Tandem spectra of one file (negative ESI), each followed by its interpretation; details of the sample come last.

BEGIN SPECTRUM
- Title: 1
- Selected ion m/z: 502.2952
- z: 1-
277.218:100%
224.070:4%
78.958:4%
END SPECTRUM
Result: Likely formula C25H46NO7P ([M-H]-, ion C25H45NO7P-). Likely class: Glycerophospholipids. Eluted at 2.1 min.
Peaks:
  m/z 224.070 C7H15NO5P-
  m/z 277.218 C18H29O2-
Candidates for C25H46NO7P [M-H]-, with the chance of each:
  CCC=CCC=CCC=CCCCCCCCC(=O)OCC(O)COP(=O)(O)OCCN(C)C, p=0.43
  none of these, p=0.57

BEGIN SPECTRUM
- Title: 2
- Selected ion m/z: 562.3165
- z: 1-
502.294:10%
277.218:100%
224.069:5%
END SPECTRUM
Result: Fragments are those of a lysophosphatidylcholine. Mass fits LPC 18:3, C26H48NO7P, as [M+HCOO]-. Eluted at 2.1 min.
Peaks:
  m/z 277.218 C18H29O2-
  m/z 502.294 C25H45NO7P-

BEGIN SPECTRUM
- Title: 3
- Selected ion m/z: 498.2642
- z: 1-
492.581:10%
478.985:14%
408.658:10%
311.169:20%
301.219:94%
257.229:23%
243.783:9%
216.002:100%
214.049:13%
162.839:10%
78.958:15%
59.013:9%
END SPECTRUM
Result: Lipid: LPE 20:5 (C25H42NO7P, [M-H]-). The chain is known only by its carbons and double bonds. Eluted at 2.1 min.
Peaks:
  m/z 214.049 C5H13NO6P-
  m/z 257.229 C19H29-
  m/z 301.219 C20H29O2-

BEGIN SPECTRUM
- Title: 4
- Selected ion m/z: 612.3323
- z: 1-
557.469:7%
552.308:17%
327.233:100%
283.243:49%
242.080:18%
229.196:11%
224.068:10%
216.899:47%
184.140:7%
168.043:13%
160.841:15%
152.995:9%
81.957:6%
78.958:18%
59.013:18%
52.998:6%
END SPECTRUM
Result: Level 3: LPC 22:6 | C30H50NO7P | [M+HCOO]-. Double-bond position and branching are not determined. Eluted at 2.2 min.
Peaks:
  m/z 168.043 C8H8O4-•
  m/z 229.196 C17H25-
  m/z 242.080 C7H17NO6P-

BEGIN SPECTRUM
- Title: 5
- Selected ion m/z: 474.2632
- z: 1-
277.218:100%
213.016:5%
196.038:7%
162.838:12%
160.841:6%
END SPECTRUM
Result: Fragments are those of a lysophosphatidylethanolamine. Mass fits LPE 18:3, C23H42NO7P, as [M-H]-. The chain is known only by its carbons and double bonds. Eluted at 2.2 min.
Peaks:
  m/z 196.038 C5H11NO5P-
  m/z 277.218 C18H29O2-

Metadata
Source: Danio rerio
Mass spectrometer: Thermo Q Exactive HF-X Orbitrap
Preparation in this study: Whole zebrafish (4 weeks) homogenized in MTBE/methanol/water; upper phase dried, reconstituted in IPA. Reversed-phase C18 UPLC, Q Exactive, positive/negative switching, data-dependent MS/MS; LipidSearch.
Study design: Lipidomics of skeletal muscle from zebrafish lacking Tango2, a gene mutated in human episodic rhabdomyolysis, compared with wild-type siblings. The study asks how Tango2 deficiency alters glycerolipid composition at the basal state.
This injection: time: 4 weeks; material: muscle; method: reversed phase C18, positive/negative switching, lipidomics; genotype: wild type
Study: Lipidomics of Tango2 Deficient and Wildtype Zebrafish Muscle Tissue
